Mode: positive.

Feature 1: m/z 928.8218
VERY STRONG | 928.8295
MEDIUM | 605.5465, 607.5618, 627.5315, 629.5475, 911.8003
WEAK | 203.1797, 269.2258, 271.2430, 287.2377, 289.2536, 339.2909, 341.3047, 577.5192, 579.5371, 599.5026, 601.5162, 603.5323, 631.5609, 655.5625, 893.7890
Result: Likely formula C59H106O6 ([M+NH4]+, ion C59H110NO6+). Likely class: Glycerolipids. Confidence 0.97. Eluted at 10.8 min.
Assigned peaks: 203.1797 C15H23+; 269.2258 C20H29+; 271.2430 C20H31+; 287.2377 C20H31O+; 289.2536 C20H33O+; 339.2909 C21H39O3+; 341.3047 C21H41O3+; 577.5192 C37H69O4+; 599.5026 C39H67O4+; 601.5162 C39H69O4+; 603.5323 C39H71O4+; 605.5465 C39H73O4+; 607.5618 C39H75O4+; 627.5315 C41H71O4+; 629.5475 C41H73O4+; 631.5609 C41H75O4+; 655.5625 C43H75O4+; 893.7890 C59H105O5+; 911.8003 C59H107O6+; 928.8295 precursor

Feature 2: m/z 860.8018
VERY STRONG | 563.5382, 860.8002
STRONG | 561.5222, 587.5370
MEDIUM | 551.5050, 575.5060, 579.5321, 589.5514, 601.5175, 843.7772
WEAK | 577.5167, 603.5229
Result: C55H102O5, [M+NH4]+: TG O-52:3 or an isomer (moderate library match). Sum composition; the individual chains are not resolved. Class: ether triacylglycerol. Eluted at 10.8 min.
Assigned peaks: 561.5222 C37H69O3+; 563.5382 C37H71O3+; 575.5060 C37H67O4+; 587.5370 C39H71O3+; 860.8002 precursor

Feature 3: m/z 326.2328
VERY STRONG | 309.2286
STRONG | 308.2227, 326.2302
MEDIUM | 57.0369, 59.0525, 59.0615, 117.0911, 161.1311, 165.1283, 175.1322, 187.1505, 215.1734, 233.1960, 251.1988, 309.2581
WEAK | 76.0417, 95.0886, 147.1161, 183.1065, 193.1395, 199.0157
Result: Ion formula C18H32NO4+; adduct and structure open. Confidence 0.97. Eluted at 9.9 min.
Assigned peaks: 117.0911 C6H13O2+; 161.1311 C12H17+; 165.1283 C11H17O+; 175.1322 C9H19O3+; 251.1988 C16H27O2+; 308.2227 C18H30NO3+; 326.2302 precursor

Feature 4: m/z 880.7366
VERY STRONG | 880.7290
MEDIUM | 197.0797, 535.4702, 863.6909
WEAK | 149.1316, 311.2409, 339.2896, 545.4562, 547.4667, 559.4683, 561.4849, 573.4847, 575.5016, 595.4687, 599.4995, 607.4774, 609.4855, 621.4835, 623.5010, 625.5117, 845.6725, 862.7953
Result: Level 3: TG 53:7 | C56H94O6 | [M+NH4]+. Eluted at 10.0 min.
Assigned peaks: 149.1316 C11H17+; 197.0797 C10H13O4+; 339.2896 C21H39O3+; 535.4702 C34H63O4+; 545.4562 C35H61O4+; 559.4683 C36H63O4+; 561.4849 C36H65O4+; 573.4847 C37H65O4+; 575.5016 C37H67O4+; 595.4687 C39H63O4+; 599.4995 C39H67O4+; 609.4855 C40H65O4+; 621.4835 C41H65O4+; 623.5010 C41H67O4+; 880.7290 precursor

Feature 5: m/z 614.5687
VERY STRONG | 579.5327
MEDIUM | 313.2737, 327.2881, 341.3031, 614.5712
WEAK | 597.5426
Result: Level 3: DG 16:0_18:0 | C37H72O5 | [M+NH4]+. Eluted at 8.5 min.
Assigned peaks: 313.2737 C19H37O3+; 327.2881 C20H39O3+; 341.3031 C21H41O3+; 579.5327 C37H71O4+; 614.5712 precursor

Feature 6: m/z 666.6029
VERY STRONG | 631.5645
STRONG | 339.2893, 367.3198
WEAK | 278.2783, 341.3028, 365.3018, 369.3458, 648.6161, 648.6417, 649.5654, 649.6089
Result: DG 18:1_20:1, C41H76O5, [M+NH4]+; diacylglycerol by its class-specific fragments. Eluted at 8.6 min.
Assigned peaks: 339.2893 C21H39O3+; 367.3198 C23H43O3+; 631.5645 C41H75O4+

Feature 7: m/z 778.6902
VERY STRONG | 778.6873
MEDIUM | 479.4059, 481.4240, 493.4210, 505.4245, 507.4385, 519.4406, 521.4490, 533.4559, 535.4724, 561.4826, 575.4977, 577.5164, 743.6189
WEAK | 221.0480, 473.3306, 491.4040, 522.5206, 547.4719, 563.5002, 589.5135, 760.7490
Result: Ion formula C48H92NO6+; adduct and structure open. Likely class: Glycerolipids. Confidence 1.00. Eluted at 9.8 min.
Assigned peaks: 479.4059 C30H55O4+; 481.4240 C30H57O4+; 493.4210 C31H57O4+; 505.4245 C32H57O4+; 507.4385 C32H59O4+; 519.4406 C33H59O4+; 522.5206 C34H68NO2+; 533.4559 C34H61O4+; 535.4724 C34H63O4+; 547.4719 C35H63O4+; 561.4826 C36H65O4+; 563.5002 C36H67O4+; 577.5164 C37H69O4+; 778.6873 precursor

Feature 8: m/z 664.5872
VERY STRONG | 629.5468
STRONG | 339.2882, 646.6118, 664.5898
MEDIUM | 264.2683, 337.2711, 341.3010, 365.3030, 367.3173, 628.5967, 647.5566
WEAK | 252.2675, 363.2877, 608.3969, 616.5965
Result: [M+NH4]+ of DG 38:3, C41H74O5 (rule-based lipid annotation). Eluted at 8.3 min.
Assigned peaks: 252.2675 C17H34N+; 264.2683 C18H34N+; 337.2711 C21H37O3+; 339.2882 C21H39O3+; 365.3030 C23H41O3+; 367.3173 C23H43O3+; 629.5468 C41H73O4+; 647.5566 C41H75O5+; 664.5898 precursor

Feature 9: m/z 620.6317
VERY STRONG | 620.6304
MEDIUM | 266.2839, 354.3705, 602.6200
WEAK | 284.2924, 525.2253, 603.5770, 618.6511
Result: Ion formula C41H82NO2+; adduct and structure open. Likely class: Sphingolipids. Confidence 1.00. Eluted at 8.9 min.
Assigned peaks: 266.2839 C18H36N+; 284.2924 C18H38NO+; 354.3705 C23H48NO+; 602.6200 C41H80NO+; 620.6304 precursor

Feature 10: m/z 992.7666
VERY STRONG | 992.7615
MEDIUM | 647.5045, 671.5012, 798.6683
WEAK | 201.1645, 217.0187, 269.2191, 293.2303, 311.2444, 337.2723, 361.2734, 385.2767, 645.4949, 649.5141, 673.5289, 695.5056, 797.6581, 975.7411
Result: [M+NH4]+ of TG 62:14, C65H98O6 (rule-based lipid annotation). Eluted at 9.9 min.
Assigned peaks: 337.2723 C21H37O3+; 361.2734 C23H37O3+; 647.5045 C43H67O4+; 649.5141 C43H69O4+; 671.5012 C45H67O4+; 695.5056 C47H67O4+; 975.7411 C65H99O6+; 992.7615 precursor

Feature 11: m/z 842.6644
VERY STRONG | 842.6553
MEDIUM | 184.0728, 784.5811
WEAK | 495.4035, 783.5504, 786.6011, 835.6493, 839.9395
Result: Lipid: PC 40:2 (C48H92NO8P, [M+H]+). Eluted at 8.1 min.
Assigned peaks: 184.0728 C5H15NO4P+; 495.4035 C30H55O5+; 784.5811 C44H83NO8P+; 786.6011 C44H85NO8P+; 842.6553 precursor

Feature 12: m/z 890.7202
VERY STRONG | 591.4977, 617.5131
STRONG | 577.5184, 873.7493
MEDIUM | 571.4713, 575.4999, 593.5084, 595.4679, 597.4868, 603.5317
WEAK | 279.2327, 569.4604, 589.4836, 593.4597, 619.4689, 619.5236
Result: Best ion formula, uncertain: C57H96NO6+. Eluted at 9.6 min.
Assigned peaks: 571.4713 C37H63O4+; 575.4999 C37H67O4+; 577.5184 C37H69O4+; 591.4977 C37H67O5+; 593.4597 C39H61O4+; 593.5084 C37H69O5+; 595.4679 C39H63O4+; 597.4868 C39H65O4+; 603.5317 C39H71O4+; 617.5131 C39H69O5+

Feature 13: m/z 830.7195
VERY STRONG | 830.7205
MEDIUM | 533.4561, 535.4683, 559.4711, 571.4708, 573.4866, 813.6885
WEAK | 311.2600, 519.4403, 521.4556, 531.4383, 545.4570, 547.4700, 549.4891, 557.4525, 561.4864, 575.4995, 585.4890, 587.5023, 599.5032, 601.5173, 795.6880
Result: Ion formula C52H96NO6+; adduct and structure open. Likely class: Glycerolipids. Confidence 0.99. Eluted at 9.9 min.
Assigned peaks: 519.4403 C33H59O4+; 521.4556 C33H61O4+; 531.4383 C34H59O4+; 533.4561 C34H61O4+; 535.4683 C34H63O4+; 545.4570 C35H61O4+; 547.4700 C35H63O4+; 549.4891 C35H65O4+; 557.4525 C36H61O4+; 559.4711 C36H63O4+; 561.4864 C36H65O4+; 571.4708 C37H63O4+; 573.4866 C37H65O4+; 575.4995 C37H67O4+; 585.4890 C38H65O4+; 587.5023 C38H67O4+; 599.5032 C39H67O4+; 601.5173 C39H69O4+; 795.6880 C52H91O5+; 830.7205 precursor

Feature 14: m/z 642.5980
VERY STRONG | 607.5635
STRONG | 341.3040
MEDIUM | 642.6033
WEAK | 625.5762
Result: Best ion formula, uncertain: C39H80NO5+. Eluted at 8.9 min.
Assigned peaks: 341.3040 C21H41O3+; 607.5635 C39H75O4+; 642.6033 precursor

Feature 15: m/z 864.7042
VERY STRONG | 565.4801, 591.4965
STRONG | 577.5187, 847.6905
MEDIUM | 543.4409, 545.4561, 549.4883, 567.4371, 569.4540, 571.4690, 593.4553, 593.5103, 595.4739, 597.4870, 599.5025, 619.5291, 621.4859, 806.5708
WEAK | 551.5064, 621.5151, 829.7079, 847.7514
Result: Best ion formula, uncertain: C55H94NO6+. Eluted at 9.5 min.
Assigned peaks: 543.4409 C35H59O4+; 545.4561 C35H61O4+; 549.4883 C35H65O4+; 565.4801 C35H65O5+; 567.4371 C37H59O4+; 569.4540 C37H61O4+; 571.4690 C37H63O4+; 577.5187 C37H69O4+; 591.4965 C37H67O5+; 593.4553 C39H61O4+; 593.5103 C37H69O5+; 595.4739 C39H63O4+; 597.4870 C39H65O4+; 599.5025 C39H67O4+; 619.5291 C39H71O5+; 621.4859 C41H65O4+

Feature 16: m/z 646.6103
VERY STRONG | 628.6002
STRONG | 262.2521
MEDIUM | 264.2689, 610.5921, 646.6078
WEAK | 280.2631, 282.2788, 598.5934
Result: Ion formula C42H80NO3+; adduct and structure open. Likely class: Sphingolipids. Confidence 0.99. Eluted at 8.2 min.
Assigned peaks: 262.2521 C18H32N+; 264.2689 C18H34N+; 610.5921 C42H76NO+; 628.6002 C42H78NO2+; 646.6078 precursor

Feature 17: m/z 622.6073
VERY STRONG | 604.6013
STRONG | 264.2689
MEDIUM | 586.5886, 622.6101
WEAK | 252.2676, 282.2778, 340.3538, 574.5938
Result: Likely formula C40H79NO3 ([M+H]+, ion C40H80NO3+). Likely class: Sphingolipids. Confidence 1.00. Eluted at 8.5 min.
Assigned peaks: 264.2689 C18H34N+; 282.2778 C18H36NO+; 586.5886 C40H76NO+; 604.6013 C40H78NO2+; 622.6101 precursor

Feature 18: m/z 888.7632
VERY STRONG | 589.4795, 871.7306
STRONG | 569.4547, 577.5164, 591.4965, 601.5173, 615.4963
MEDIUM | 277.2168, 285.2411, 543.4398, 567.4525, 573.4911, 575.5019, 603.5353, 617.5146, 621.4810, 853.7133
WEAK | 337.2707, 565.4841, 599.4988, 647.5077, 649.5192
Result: Likely formula C55H98O7 ([M+NH4]+, ion C55H102NO7+). Likely class: Glycerolipids. Confidence 0.97. Eluted at 9.5 min.
Assigned peaks: 277.2168 C18H29O2+; 285.2411 C17H33O3+; 543.4398 C35H59O4+; 565.4841 C35H65O5+; 573.4911 C37H65O4+; 575.5019 C37H67O4+; 577.5164 C37H69O4+; 589.4795 C37H65O5+; 591.4965 C37H67O5+; 601.5173 C39H69O4+; 603.5353 C39H71O4+; 615.4963 C39H67O5+; 617.5146 C39H69O5+; 871.7306 C55H99O7+

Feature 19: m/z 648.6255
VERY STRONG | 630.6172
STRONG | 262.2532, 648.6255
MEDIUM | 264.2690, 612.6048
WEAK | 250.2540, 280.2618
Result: Ion formula C42H82NO3+; adduct and structure open. Likely class: Sphingolipids. Confidence 1.00. Eluted at 8.7 min.
Assigned peaks: 262.2532 C18H32N+; 264.2690 C18H34N+; 280.2618 C18H34NO+; 612.6048 C42H78NO+; 630.6172 C42H80NO2+; 648.6255 precursor

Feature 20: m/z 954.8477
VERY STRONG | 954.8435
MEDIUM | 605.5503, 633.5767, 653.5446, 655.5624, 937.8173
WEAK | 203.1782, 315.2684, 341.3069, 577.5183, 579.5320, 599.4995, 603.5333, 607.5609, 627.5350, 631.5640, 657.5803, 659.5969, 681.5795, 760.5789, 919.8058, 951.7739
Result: Lipid: TG 58:5 (C61H108O6, [M+NH4]+). Eluted at 10.8 min.
Assigned peaks: 203.1782 C15H23+; 315.2684 C22H35O+; 577.5183 C37H69O4+; 579.5320 C37H71O4+; 599.4995 C39H67O4+; 603.5333 C39H71O4+; 605.5503 C39H73O4+; 607.5609 C39H75O4+; 627.5350 C41H71O4+; 631.5640 C41H75O4+; 633.5767 C41H77O4+; 653.5446 C43H73O4+; 655.5624 C43H75O4+; 657.5803 C43H77O4+; 659.5969 C43H79O4+; 681.5795 C45H77O4+; 919.8058 C61H107O5+; 937.8173 C61H109O6+; 954.8435 precursor

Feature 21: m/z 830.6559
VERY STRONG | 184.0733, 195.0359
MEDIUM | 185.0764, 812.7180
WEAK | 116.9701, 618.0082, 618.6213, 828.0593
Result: [M+H]+ of PC 39:1, C47H92NO8P (rule-based lipid annotation). Eluted at 8.8 min.
Assigned peaks: 184.0733 C5H15NO4P+; 618.6213 C41H80NO2+

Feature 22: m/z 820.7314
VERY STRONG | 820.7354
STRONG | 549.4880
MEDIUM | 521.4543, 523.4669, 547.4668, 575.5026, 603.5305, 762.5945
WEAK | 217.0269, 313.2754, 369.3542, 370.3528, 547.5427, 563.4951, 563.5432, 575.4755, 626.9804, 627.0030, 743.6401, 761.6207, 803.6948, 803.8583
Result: Likely formula C51H94O6 ([M+NH4]+, ion C51H98NO6+). Likely class: Glycerolipids. Confidence 0.90. Eluted at 11.3 min.
Assigned peaks: 313.2754 C19H37O3+; 369.3542 C27H45+; 521.4543 C33H61O4+; 547.5427 C37H71O2+; 549.4880 C35H65O4+; 563.5432 C37H71O3+; 575.5026 C37H67O4+; 603.5305 C39H71O4+; 820.7354 precursor

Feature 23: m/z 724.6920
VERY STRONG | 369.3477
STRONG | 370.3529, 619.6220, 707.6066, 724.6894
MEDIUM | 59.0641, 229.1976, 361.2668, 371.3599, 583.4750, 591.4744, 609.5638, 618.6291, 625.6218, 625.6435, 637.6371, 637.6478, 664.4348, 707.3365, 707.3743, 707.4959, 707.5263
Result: [M+NH4]+ of CE 22:1, C49H86O2 (rule-based lipid annotation). The chain is known only by its carbons and double bonds. Eluted at 8.8 min.
Assigned peaks: 609.5638 C42H73O2+; 619.6220 C45H79+; 724.6894 precursor

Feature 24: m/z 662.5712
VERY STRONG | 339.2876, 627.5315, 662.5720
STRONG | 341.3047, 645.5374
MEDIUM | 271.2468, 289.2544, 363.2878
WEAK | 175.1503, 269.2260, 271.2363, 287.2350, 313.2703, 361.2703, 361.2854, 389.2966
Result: Ion formula C41H76NO5+; adduct and structure open. Confidence 1.00. Eluted at 8.1 min.
Assigned peaks: 269.2260 C20H29+; 287.2350 C20H31O+; 289.2544 C20H33O+; 339.2876 C21H39O3+; 341.3047 C21H41O3+; 363.2878 C23H39O3+; 627.5315 C41H71O4+; 662.5720 precursor

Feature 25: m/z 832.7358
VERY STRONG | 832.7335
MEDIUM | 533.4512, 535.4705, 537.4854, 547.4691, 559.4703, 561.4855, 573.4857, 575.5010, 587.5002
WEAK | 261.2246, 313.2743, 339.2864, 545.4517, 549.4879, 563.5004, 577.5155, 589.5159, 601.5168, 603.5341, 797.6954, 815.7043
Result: Ion formula C52H98NO6+; adduct and structure open. Likely class: Glycerolipids. Confidence 1.00. Eluted at 10.1 min.
Assigned peaks: 313.2743 C19H37O3+; 535.4705 C34H63O4+; 537.4854 C34H65O4+; 545.4517 C35H61O4+; 547.4691 C35H63O4+; 549.4879 C35H65O4+; 559.4703 C36H63O4+; 561.4855 C36H65O4+; 563.5004 C36H67O4+; 573.4857 C37H65O4+; 575.5010 C37H67O4+; 577.5155 C37H69O4+; 587.5002 C38H67O4+; 589.5159 C38H69O4+; 601.5168 C39H69O4+; 603.5341 C39H71O4+; 797.6954 C52H93O5+; 832.7335 precursor

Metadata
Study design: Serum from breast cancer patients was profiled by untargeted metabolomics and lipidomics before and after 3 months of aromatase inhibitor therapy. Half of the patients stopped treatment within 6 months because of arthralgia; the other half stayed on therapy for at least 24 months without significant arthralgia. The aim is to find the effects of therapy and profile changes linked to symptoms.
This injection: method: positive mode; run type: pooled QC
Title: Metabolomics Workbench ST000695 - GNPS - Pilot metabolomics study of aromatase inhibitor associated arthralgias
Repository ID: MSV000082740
